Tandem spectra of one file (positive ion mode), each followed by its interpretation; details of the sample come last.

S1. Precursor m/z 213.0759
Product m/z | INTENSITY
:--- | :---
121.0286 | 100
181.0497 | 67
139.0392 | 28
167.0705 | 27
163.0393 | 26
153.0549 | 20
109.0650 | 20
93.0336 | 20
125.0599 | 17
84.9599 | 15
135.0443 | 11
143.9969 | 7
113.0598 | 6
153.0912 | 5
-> Main product ions: 181.0497 C9H9O4+, 167.0705 C9H11O3+, 139.0392 C7H7O3+, 121.0286 C7H5O2+. Ion C10H13O5+, likely [M+H]+ of C10H12O5; structure open. Estimated probability 0.89. RT = 3.7 min

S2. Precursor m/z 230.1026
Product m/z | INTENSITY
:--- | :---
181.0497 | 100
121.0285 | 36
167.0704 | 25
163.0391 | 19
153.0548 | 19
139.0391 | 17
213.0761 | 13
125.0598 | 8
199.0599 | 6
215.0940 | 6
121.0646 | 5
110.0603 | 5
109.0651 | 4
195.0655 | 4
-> Fragments: 181.0497 C9H9O4+, 121.0285 C7H5O2+. Composition C10H16NO5+; not identified further. Estimated probability 1.00. RT = 3.7 min

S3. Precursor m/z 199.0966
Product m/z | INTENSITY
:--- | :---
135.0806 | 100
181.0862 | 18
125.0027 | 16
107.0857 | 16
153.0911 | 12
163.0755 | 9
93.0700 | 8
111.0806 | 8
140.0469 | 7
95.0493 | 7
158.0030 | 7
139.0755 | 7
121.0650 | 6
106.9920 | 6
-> Main product ions: 181.0862 C10H13O3+, 135.0806 C9H11O+. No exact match. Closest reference: Hydroxyphenyllactic acid, O=C(O)C(O)Cc1ccc(O)cc1 ([M+H]+ 183.0652), shifted by +16.0313 (+CH4). Ion C10H15O4+, neutral C10H14O4. The link is tentative. RT = 3.8 min

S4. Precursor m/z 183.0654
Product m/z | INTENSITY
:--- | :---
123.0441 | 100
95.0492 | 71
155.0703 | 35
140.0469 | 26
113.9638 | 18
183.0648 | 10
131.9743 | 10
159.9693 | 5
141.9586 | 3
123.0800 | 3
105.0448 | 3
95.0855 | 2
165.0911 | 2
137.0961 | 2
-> C9H10O4, seen as [M+H]+. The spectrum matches Syringaldehyde, COc1cc(C=O)cc(OC)c1O (MSI level 2). (Phenols). RT = 4.5 min

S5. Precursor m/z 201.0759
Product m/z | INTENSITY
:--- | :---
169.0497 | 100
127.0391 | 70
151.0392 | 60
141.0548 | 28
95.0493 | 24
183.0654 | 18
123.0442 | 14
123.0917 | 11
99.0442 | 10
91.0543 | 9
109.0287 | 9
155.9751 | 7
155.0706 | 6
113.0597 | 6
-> Fragment formulas: 183.0654 C9H11O4+, 169.0497 C8H9O4+, 151.0392 C8H7O3+, 141.0548 C7H9O3+, 127.0391 C6H7O3+, 95.0493 C6H7O+. Ion C9H13O5+, likely [M+H]+ of C9H12O5; structure open. Estimated probability 0.84. RT = 4.5 min

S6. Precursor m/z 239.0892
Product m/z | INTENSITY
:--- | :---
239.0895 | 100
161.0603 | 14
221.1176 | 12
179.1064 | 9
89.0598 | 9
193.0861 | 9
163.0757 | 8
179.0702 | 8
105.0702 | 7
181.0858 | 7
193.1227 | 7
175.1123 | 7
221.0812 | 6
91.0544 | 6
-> Composition C10H16NaO5+; not identified further. Another ion of the same compound would help confirm this. Estimated probability 0.98. RT = 4.6 min

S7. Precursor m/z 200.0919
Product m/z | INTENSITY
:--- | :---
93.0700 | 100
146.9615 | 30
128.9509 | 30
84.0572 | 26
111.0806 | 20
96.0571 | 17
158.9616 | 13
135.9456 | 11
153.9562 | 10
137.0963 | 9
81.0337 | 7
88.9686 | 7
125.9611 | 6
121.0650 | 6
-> Assigned ions: 121.0650 C8H9O+, 111.0806 C7H11O+, 93.0700 C7H9+, 81.0337 C5H5O+. Composition C9H14NO4+; not identified further. Estimated probability 1.00. RT = 5.1 min

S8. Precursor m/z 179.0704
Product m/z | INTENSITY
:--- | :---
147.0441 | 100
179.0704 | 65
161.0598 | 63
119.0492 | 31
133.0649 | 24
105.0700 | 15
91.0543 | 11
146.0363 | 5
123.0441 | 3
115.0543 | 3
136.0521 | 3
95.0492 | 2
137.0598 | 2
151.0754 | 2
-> [M+H]+, C10H10O3, COc1cc(C=CC=O)ccc1O, Coniferyl aldehyde [level 2]. Compound class: Benzenoids / Phenols. RT = 5.4 min

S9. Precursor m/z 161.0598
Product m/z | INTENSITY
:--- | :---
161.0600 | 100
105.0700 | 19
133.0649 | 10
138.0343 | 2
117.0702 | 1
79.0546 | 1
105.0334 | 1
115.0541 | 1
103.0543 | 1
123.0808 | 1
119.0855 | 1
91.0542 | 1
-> Fragments: 133.0649 C9H9O+, 105.0700 C8H9+. Composition C10H9O2+; not identified further. Estimated probability 1.00. RT = 5.6 min

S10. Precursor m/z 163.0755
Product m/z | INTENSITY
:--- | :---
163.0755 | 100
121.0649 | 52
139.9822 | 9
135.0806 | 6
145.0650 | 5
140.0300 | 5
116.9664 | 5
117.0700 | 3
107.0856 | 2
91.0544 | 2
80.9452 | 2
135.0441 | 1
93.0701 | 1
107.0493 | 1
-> Peaks explained: 145.0650 C10H9O+, 135.0806 C9H11O+, 121.0649 C8H9O+. Composition C10H11O2+; not identified further. Estimated probability 1.00. RT = 5.7 min

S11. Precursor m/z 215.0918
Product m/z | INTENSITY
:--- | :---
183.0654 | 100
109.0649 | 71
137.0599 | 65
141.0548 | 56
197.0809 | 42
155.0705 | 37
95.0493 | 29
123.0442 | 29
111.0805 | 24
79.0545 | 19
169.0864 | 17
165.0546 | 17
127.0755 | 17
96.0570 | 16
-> Assigned ions: 183.0654 C9H11O4+, 141.0548 C7H9O3+, 137.0599 C8H9O2+, 109.0649 C7H9O+. Ion C10H15O5+, likely [M+H]+ of C10H14O5; structure open. Estimated probability 0.96. RT = 5.7 min

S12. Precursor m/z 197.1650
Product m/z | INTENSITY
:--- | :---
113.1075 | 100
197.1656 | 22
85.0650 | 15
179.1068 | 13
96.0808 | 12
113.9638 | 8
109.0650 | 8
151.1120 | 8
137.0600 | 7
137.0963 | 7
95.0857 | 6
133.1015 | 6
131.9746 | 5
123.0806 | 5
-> Assigned ions: 113.1075 C6H13N2+, 85.0650 C5H9O+. Ion C11H21N2O+, likely [M+H]+ of C11H20N2O; structure open. Estimated probability 0.90. RT = 5.7 min

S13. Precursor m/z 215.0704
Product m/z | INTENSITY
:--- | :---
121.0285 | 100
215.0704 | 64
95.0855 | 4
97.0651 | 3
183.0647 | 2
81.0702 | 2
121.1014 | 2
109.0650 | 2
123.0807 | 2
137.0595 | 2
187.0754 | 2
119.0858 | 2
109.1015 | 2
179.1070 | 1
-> Composition C13H11O3+; not identified further. Class: Benzene and substituted derivatives. Estimated probability 1.00. RT = 5.8 min

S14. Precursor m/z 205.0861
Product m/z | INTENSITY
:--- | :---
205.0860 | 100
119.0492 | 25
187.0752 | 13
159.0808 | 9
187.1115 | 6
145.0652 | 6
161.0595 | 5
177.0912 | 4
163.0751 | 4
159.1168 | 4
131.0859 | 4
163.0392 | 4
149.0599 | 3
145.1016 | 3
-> Peaks explained: 187.0752 C12H11O2+, 177.0912 C11H13O2+, 161.0595 C10H9O2+, 159.0808 C11H11O+, 145.0652 C10H9O+, 119.0492 C8H7O+. Composition C12H13O3+; not identified further. Estimated probability 1.00. RT = 6.0 min

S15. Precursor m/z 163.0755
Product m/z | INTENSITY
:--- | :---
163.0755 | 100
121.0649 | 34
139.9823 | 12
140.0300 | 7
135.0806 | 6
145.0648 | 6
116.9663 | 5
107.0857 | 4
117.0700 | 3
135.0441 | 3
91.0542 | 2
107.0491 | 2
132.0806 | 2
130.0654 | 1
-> Main product ions: 145.0648 C10H9O+, 135.0806 C9H11O+, 121.0649 C8H9O+, 107.0857 C8H11+. Composition C10H11O2+; not identified further. Estimated probability 1.00. RT = 6.1 min

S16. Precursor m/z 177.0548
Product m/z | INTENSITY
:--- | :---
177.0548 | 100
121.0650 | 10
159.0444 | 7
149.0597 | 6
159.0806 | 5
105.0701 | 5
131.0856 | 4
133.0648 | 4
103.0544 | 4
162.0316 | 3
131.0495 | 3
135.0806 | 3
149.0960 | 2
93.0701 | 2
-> Fragment formulas: 159.0444 C10H7O2+, 149.0597 C9H9O2+, 121.0650 C8H9O+, 105.0701 C8H9+. Composition C10H9O3+; not identified further. Estimated probability 1.00. RT = 6.1 min

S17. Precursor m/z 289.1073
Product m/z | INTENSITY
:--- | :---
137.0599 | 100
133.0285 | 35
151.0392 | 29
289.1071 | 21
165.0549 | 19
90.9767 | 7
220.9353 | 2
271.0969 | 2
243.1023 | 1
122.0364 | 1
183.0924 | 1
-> Main product ions: 165.0549 C9H9O3+, 151.0392 C8H7O3+, 137.0599 C8H9O2+, 133.0285 C8H5O2+. Ion C16H17O5+, likely [M+H]+ of C16H16O5; structure open. Class: Stilbenes. Estimated probability 0.99. RT = 6.4 min.
Possible structures for C16H16O5 [M+H]+ (probability): 1,2-bis(4-hydroxy-3-methoxyphenyl)ethanone, COc1cc(CC(=O)c2ccc(O)c(OC)c2)ccc1O: 0.23; COc1ccc(C(=O)Cc2ccc(O)c(OC)c2)c(O)c1: 0.03; something else: 0.74

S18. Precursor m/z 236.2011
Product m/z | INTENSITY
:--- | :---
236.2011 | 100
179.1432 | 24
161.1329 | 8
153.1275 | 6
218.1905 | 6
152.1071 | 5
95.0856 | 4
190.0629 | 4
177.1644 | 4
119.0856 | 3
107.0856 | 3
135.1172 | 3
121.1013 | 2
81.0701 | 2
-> Composition C15H26NO+; not identified further. Estimated probability 1.00. RT = 6.5 min

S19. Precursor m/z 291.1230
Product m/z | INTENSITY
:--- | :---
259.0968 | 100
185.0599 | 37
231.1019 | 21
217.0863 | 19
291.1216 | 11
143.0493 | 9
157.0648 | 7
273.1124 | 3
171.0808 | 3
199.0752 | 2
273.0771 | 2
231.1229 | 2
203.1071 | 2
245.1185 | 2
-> Peaks explained: 259.0968 C15H15O4+, 185.0599 C12H9O2+. Composition C16H19O5+; not identified further. Estimated probability 0.99. RT = 6.5 min

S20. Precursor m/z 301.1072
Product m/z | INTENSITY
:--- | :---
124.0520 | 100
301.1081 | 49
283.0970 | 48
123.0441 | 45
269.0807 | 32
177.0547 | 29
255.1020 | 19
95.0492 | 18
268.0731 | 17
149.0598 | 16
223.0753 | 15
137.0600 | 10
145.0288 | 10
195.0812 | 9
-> Assigned ions: 283.0970 C17H15O4+, 123.0441 C7H7O2+. Ion C17H17O5+, likely [M+H]+ of C17H16O5; structure open. Estimated probability 0.86. RT = 6.6 min.
Possible structures for C17H16O5 [M+H]+ (probability): COc1cc(C=C(C=O)Oc2ccccc2OC)ccc1O: 0.42; 2,3-bis(4-hydroxy-3-methoxyphenyl)prop-2-enal, COc1cc(C=C(C=O)c2ccc(O)c(OC)c2)ccc1O: 0.03; something else: 0.55

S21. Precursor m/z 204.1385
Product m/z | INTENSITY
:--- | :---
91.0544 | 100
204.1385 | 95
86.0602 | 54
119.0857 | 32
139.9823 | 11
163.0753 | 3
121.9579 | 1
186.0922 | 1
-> Assigned ions: 119.0857 C9H11+, 91.0544 C7H7+, 86.0602 C4H8NO+. Composition C13H18NO+; not identified further. Estimated probability 1.00. RT = 6.7 min.
Possible structures for C13H19NO2 [M+H-H2O]+ (probability): 4-(1-phenylpropan-2-ylamino)butanoic acid, CC(Cc1ccccc1)NCCCC(=O)O (in silico): 0.11; something else: 0.89

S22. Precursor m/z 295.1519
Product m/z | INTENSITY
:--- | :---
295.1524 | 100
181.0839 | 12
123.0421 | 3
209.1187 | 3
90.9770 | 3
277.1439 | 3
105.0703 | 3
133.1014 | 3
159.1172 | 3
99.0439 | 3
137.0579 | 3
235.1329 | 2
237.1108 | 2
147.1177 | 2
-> Composition C14H24NaO5+; not identified further. Another ion of the same compound would help confirm this. Estimated probability 0.92. RT = 6.8 min

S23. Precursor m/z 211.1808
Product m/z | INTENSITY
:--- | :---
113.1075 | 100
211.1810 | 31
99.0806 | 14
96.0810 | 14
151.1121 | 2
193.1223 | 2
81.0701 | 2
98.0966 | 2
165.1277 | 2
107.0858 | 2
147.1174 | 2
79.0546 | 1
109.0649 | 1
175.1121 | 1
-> Fragments: 113.1075 C6H13N2+, 99.0806 C6H11O+, 96.0810 C6H10N+. Composition C12H23N2O+; not identified further. Estimated probability 1.00. RT = 6.9 min

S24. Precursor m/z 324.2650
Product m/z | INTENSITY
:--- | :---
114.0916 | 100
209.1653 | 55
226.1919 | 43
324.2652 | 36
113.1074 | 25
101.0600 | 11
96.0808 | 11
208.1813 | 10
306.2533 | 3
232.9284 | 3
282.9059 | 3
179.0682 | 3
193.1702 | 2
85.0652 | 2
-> Main product ions: 226.1919 C12H24N3O+, 209.1653 C12H21N2O+, 114.0916 C6H12NO+, 113.1074 C6H13N2+, 101.0600 C5H9O2+, 96.0808 C6H10N+. Ion C18H34N3O2+, likely [M+H]+ of C18H33N3O2; structure open. Estimated probability 0.75. RT = 7.0 min.
Possible structures for C18H33N3O2 [M+H]+ (probability): CCCCCC(=O)NCCCCCC(=O)NCCCCCC#N (in silico): 0.10; something else: 0.90

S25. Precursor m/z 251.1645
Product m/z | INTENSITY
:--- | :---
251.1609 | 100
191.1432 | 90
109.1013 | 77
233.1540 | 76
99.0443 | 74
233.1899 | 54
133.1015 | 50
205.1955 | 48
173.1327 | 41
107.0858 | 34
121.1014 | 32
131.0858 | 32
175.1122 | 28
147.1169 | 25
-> Fragment formulas: 233.1540 C15H21O2+, 191.1432 C13H19O+, 109.1013 C8H13+. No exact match. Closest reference: 5-hydroxyculmorin, CC1(C)C(O)CCC2(C)C3C(O)CC2(C)C(O)C31 ([M+H-H2O]+ 237.1849), shifted by +13.9793 (+O -H2). That gives C15H23O3+. Treat the relationship as a lead only. RT = 7.1 min

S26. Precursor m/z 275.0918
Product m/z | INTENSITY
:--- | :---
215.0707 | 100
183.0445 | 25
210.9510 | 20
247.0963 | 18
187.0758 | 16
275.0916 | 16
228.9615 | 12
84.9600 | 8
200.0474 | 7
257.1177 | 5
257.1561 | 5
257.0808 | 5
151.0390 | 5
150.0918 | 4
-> Main product ions: 247.0963 C14H15O4+, 215.0707 C13H11O3+, 187.0758 C12H11O2+, 183.0445 C12H7O2+. Ion C15H15O5+, likely [M+H]+ of C15H14O5; structure open. Estimated probability 0.86. RT = 7.3 min.
Possible structures for C15H14O5 [M+H]+ (probability): COc1cc(-c2cc(C=O)cc(OC)c2O)ccc1O: 0.10; something else: 0.90

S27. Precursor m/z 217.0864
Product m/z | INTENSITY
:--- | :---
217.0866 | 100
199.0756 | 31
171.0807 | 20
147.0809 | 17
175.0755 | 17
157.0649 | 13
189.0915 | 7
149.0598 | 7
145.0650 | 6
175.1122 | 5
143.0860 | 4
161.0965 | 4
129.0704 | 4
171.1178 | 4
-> Assigned ions: 199.0756 C13H11O2+, 171.0807 C12H11O+, 147.0809 C10H11O+. Composition C13H13O3+; not identified further. Estimated probability 1.00. RT = 7.4 min

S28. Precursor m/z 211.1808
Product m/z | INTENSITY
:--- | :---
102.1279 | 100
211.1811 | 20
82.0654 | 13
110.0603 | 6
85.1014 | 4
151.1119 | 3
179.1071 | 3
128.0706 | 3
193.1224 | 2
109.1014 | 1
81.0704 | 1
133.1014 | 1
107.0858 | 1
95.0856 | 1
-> Main product ions: 102.1279 C6H16N+, 82.0654 C5H8N+. Ion C12H23N2O+, likely [M+H]+ of C12H22N2O; structure open. Estimated probability 0.91. RT = 7.5 min.
Possible structures for C12H22N2O [M+H]+ (probability): CCCCCCNC(=O)CCCCC#N (in silico): 0.20; something else: 0.80

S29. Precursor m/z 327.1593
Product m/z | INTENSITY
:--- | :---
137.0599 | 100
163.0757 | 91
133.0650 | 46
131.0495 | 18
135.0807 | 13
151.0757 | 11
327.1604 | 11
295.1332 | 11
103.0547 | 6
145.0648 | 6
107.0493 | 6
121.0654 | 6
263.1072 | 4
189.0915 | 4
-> Assigned ions: 163.0757 C10H11O2+, 137.0599 C8H9O2+. Composition C20H23O4+; not identified further. Estimated probability 1.00. RT = 7.7 min.
Possible structures (probability): Secoisolariciresinol, COc1cc(CC(CO)C(CO)Cc2ccc(O)c(OC)c2)ccc1O as [M+H-2H2O]+: 0.30; COc1ccc2c(c1)CC(C1COc3ccc(OC)cc3C1)CO2 as [M+H]+: 0.03; something else: 0.67

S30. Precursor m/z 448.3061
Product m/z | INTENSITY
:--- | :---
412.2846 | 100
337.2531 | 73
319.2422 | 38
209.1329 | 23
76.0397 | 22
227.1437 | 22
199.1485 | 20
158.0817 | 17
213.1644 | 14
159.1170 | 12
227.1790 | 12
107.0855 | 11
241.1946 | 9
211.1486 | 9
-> Fragments: 412.2846 C26H38NO3+, 337.2531 C24H33O+, 319.2422 C24H31+, 209.1329 C16H17+. Level 2: glycocholic acid | C26H43NO6 | [M+H-H2O]+ | CC(CCC(=O)NCC(=O)O)C1CCC2C3C(O)CC4CC(O)CCC4(C)C3CC(O)C12C. Class: Lipids and lipid-like molecules > Steroids and steroid derivatives. RT = 7.7 min

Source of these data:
Source given for the study: environmental samples
Mass spectrometer: Q Exactive
Run details: material: aerosol filter extract
Title: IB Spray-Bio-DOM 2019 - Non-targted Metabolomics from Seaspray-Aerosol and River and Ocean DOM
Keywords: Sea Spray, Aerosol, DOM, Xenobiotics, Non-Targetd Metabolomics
